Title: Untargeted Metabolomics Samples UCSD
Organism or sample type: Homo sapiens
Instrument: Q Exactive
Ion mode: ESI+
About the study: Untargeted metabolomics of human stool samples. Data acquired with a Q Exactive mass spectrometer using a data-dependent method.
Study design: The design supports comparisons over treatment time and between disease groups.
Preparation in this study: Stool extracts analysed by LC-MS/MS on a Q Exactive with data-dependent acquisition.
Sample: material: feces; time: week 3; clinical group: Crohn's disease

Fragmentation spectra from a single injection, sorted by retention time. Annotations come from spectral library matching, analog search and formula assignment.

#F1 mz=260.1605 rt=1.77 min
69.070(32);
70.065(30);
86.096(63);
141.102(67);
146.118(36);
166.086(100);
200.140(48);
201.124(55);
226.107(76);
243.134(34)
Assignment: Fragments: 201.124 C9H17N2O3+, 166.086 C9H12NO2+, 141.102 C7H13N2O+, 86.096 C5H12N+. C11H22N3O4+; most likely C11H21N3O4 as [M+H]+. No structure assigned. Likely class: Carboxylic acids and derivatives.
Possible structures for C11H21N3O4 [M+H]+ (probability): CCC(C)C(NC(=O)C(N)CC(N)=O)C(=O)OC (in silico): 10%; other: 90%

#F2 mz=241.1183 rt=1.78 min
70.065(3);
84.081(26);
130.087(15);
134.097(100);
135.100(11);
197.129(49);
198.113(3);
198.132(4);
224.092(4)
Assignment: Main product ions: 197.129 C10H17N2O2+, 134.097 C9H12N+. C11H17N2O4+; most likely C11H16N2O4 as [M+H]+. No structure assigned. Likely class: Carboxylic acids and derivatives.
Possible structures for C11H16N2O4 [M+H]+ (probability): NC(CCCCn1cccc1C(=O)O)C(=O)O (in silico): 12%; other: 88%

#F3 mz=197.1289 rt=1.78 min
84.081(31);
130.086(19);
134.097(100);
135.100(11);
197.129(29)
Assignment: Assigned ions: 134.097 C9H12N+, 130.086 C6H12NO2+, 84.081 C5H10N+. The ion is C10H17N2O2+. Likely class: Carboxylic acids and derivatives. Possibly formed in the source.

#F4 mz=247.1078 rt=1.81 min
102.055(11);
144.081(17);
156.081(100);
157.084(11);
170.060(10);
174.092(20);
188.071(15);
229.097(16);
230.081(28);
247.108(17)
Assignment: Main product ions: 230.081 C13H12NO3+, 229.097 C13H13N2O2+, 188.071 C11H10NO2+, 174.092 C11H12NO+, 156.081 C11H10N+, 144.081 C10H10N+. C13H15N2O3+; most likely C13H14N2O3 as [M+H]+. No structure assigned.
Possible structures for C13H14N2O3 [M+H]+ (probability): O=C(O)C1Cc2c([nH]c3ccccc23)C(CO)N1: 43%; 2-amino-5-(1H-indol-3-yl)-4-oxopentanoic acid, NC(CC(=O)Cc1c[nH]c2ccccc12)C(=O)O: 4%; other: 53%

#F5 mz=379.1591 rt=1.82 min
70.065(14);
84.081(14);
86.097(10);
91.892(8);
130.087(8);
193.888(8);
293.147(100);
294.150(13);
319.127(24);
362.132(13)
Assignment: The ion is C15H24N4NaO6+. This ion alone may not settle the call.

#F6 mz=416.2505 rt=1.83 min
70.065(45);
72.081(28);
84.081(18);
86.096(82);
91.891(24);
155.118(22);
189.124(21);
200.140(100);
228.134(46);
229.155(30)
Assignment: Fragments: 200.140 C9H18N3O2+, 86.096 C5H12N+. C18H34N5O6+; most likely C18H33N5O6 as [M+H]+. No structure assigned.

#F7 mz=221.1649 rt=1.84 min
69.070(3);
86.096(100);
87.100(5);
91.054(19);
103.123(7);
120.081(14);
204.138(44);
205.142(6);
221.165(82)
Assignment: C13H21N2O+; most likely C13H20N2O as [M+H]+. No structure assigned. Likely class: Benzene and substituted derivatives.
Possible structures for C13H20N2O [M+H]+ (probability): N-(5-aminopentyl)-2-phenylacetamide, NCCCCCNC(=O)Cc1ccccc1 (in silico): 23%; other: 77%

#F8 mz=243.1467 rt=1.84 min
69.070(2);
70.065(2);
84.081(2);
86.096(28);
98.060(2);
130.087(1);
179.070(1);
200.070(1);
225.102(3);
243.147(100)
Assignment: C13H20N2NaO+; most likely C13H20N2O as [M+Na]+. No structure assigned. Likely class: Benzene and substituted derivatives. This ion alone may not settle the call.

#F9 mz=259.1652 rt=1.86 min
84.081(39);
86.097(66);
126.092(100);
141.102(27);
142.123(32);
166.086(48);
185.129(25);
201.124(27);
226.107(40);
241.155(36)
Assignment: Main product ions: 126.092 C7H12NO+, 86.097 C5H12N+. C12H23N2O4+; most likely C12H22N2O4 as [M+H]+. No structure assigned. Likely class: Carboxylic acids and derivatives.

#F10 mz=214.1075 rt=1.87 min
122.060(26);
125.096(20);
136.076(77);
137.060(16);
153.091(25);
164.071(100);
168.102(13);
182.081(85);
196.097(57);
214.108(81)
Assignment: Assigned ions: 196.097 C10H14NO3+, 182.081 C9H12NO3+, 164.071 C9H10NO2+, 136.076 C8H10NO+. C10H16NO4+; most likely C10H15NO4 as [M+H]+. No structure assigned.

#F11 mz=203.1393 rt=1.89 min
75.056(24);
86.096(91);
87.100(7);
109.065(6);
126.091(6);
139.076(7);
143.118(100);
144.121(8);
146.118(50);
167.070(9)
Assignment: Main product ions: 146.118 C7H16NO2+, 143.118 C7H15N2O+, 86.096 C5H12N+, 75.056 C2H7N2O+. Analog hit: Gly-Leu | CC(C)CC(NC(=O)CN)C(=O)O | [M+H]+ | delta +14.0157 | +CH2. 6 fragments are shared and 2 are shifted. So [M+H]+ of C9H18N2O3. The link is tentative.

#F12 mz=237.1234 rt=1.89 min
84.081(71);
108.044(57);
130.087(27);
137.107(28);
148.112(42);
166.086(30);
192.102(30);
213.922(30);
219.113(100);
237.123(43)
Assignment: Peaks explained: 219.113 C12H15N2O2+, 192.102 C11H14NO2+, 166.086 C9H12NO2+, 148.112 C10H14N+, 108.044 C6H6NO+, 84.081 C5H10N+. The ion is C12H17N2O3+.

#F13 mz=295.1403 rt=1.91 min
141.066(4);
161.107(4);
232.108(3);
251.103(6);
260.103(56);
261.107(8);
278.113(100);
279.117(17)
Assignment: Fragment formulas: 278.113 C13H16N3O4+, 260.103 C13H14N3O3+, 251.103 C12H15N2O4+, 161.107 C10H13N2+. C13H19N4O4+; most likely C13H15N3O4 as [M+NH4]+. No structure assigned.

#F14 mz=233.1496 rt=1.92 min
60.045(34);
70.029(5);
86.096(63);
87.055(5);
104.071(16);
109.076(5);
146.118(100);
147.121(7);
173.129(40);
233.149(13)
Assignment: Main product ions: 173.129 C8H17N2O2+, 146.118 C7H16NO2+, 87.055 C3H7N2O+, 86.096 C5H12N+, 60.045 C2H6NO+. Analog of Ser-Ile (CCC(C)C(NC(=O)C(N)CO)C(=O)O); mass difference +14.0157, +CH2. 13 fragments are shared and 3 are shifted. Ion C10H21N2O4+, neutral C10H20N2O4. Reads as one more CH2 (methylated form or homolog). The link is tentative.

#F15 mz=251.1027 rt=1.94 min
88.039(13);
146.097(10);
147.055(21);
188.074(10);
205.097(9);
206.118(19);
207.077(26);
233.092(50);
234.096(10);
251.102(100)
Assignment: Fragment formulas: 233.092 C12H13N2O3+, 207.077 C10H11N2O3+, 147.055 C8H7N2O+. The ion is C12H15N2O4+.

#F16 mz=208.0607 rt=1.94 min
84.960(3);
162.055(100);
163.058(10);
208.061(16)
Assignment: C10H10NO4+; most likely C10H9NO4 as [M+H]+. No structure assigned.

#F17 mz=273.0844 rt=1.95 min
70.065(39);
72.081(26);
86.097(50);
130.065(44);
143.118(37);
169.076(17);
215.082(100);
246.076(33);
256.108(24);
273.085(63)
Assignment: The ion is C12H14N2NaO4+. This ion alone may not settle the call.

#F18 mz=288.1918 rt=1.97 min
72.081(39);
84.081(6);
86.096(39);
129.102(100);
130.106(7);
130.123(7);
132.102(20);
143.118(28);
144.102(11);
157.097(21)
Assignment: Assigned ions: 143.118 C7H15N2O+, 129.102 C6H13N2O+, 86.096 C5H12N+, 72.081 C4H10N+. C13H26N3O4+; most likely C13H25N3O4 as [M+H]+. No structure assigned. Likely class: Carboxylic acids and derivatives.
Possible structures for C13H25N3O4 [M+H]+ (probability): Gly-Val-Leu, CC(C)CC(NC(=O)C(NC(=O)CN)C(C)C)C(=O)O: 32%; Gly-Val-Ile, CCC(C)C(NC(=O)C(NC(=O)CN)C(C)C)C(=O)O: 7%; other: 61%

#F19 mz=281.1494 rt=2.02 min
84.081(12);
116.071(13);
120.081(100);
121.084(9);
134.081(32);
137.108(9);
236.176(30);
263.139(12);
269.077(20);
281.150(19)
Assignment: Main product ions: 134.081 C5H12NO3+, 120.081 C8H10N+. C14H21N2O4+; most likely C14H20N2O4 as [M+H]+. No structure assigned. Likely class: Carboxylic acids and derivatives.
Possible structures for C14H20N2O4 [M+H]+ (probability): COC(=O)C(NC(=O)C(N)Cc1ccccc1)C(C)O (in silico): 21%; other: 79%

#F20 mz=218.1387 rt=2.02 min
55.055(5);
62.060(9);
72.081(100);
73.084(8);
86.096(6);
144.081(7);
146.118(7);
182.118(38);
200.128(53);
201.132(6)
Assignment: Peaks explained: 200.128 C10H18NO3+, 182.118 C10H16NO2+, 72.081 C4H10N+, 62.060 C2H8NO+. The ion is C10H20NO4+.

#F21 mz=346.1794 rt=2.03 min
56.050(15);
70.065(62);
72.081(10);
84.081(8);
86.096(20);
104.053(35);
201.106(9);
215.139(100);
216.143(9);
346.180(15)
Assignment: Assigned ions: 215.139 C10H19N2O3+, 104.053 C4H10NS+, 86.096 C5H12N+, 72.081 C4H10N+, 70.065 C4H8N+, 56.050 C3H6N+. C15H28N3O4S+; most likely C15H27N3O4S as [M+H]+. No structure assigned.
Possible structures for C15H27N3O4S [M+H]+ (probability): Met-Pro-Val, CSCCC(N)C(=O)N1CCCC1C(=O)NC(C(=O)O)C(C)C: 32%; other: 68%

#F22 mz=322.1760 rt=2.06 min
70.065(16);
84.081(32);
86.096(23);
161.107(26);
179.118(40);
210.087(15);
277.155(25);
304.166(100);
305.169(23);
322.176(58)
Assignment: Assigned ions: 304.166 C16H22N3O3+, 277.155 C15H21N2O3+, 179.118 C10H15N2O+, 161.107 C10H13N2+, 86.096 C5H12N+, 84.081 C5H10N+. C16H24N3O4+; most likely C16H23N3O4 as [M+H]+. No structure assigned.

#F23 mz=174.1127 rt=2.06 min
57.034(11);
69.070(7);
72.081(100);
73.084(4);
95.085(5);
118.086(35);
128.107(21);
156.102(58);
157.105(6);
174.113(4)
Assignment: Fragments: 156.102 C8H14NO2+, 72.081 C4H10N+. C8H16NO3+; most likely C8H15NO3 as [M+H]+. No structure assigned.

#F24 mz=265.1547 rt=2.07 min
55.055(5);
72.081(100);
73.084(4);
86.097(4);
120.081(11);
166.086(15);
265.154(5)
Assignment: Marker ions: 120.081 phenylalanine immonium, 72.081 valine immonium. [M+H]+ of Valylphenylalanine (C14H20N2O3); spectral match. CC(C)C(N)C(=O)NC(Cc1ccccc1)C(=O)O. Belongs to Organic acids and derivatives / Carboxylic acids and derivatives.

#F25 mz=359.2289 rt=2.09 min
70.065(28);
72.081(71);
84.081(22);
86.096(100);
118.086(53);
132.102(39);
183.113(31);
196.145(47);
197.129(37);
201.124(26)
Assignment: Fragment formulas: 86.096 C5H12N+, 72.081 C4H10N+. C16H31N4O5+; most likely C16H30N4O5 as [M+H]+. No structure assigned.
Possible structures for C16H30N4O5 [M+H]+ (probability): Gln-Leu-Val, CC(C)CC(NC(=O)C(N)CCC(N)=O)C(=O)NC(C(=O)O)C(C)C: 12%; Gln-Ile-Val, CCC(C)C(NC(=O)C(N)CCC(N)=O)C(=O)NC(C(=O)O)C(C)C: 8%; other: 80%

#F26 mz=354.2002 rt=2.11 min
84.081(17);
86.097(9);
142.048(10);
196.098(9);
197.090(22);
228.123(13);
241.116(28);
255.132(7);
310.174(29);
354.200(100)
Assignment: Assigned ions: 310.174 C13H25N3NaO4+, 241.116 C9H18N2NaO4+. C15H29N3NaO5+; most likely C15H29N3O5 as [M+Na]+. No structure assigned.

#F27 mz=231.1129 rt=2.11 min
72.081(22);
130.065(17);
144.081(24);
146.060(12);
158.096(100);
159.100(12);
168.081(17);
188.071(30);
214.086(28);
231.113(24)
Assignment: Fragments: 214.086 C13H12NO2+, 188.071 C11H10NO2+, 158.096 C11H12N+. [M+H]+ of C13H14N2O2. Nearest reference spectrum Tetrahydroharman-3-carboxylic acid, CC1NC(C(=O)O)Cc2c1[nH]c1ccccc21; the fit is partial, so an isomer is as likely. Class: Harmala alkaloids.

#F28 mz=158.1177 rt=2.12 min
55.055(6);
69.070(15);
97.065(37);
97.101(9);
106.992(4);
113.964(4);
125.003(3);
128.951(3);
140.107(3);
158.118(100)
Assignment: Fragments: 97.065 C6H9O+, 69.070 C5H9+. The ion is C8H16NO2+.

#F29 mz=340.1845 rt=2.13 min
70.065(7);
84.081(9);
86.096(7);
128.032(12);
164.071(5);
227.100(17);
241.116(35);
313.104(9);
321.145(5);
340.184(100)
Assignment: Peaks explained: 241.116 C9H18N2NaO4+, 227.100 C8H16N2NaO4+, 128.032 C3H7NNaO3+, 86.096 C5H12N+, 84.081 C5H10N+, 70.065 C4H8N+. C14H27N3NaO5+; most likely C14H27N3O5 as [M+Na]+. No structure assigned.

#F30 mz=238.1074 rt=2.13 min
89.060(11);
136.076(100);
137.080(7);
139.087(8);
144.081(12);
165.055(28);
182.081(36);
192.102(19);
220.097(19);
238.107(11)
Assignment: Level 3: C12H15NO4 | [M+H]+ | CCC(=O)NC(Cc1ccc(O)cc1)C(=O)O or isomer
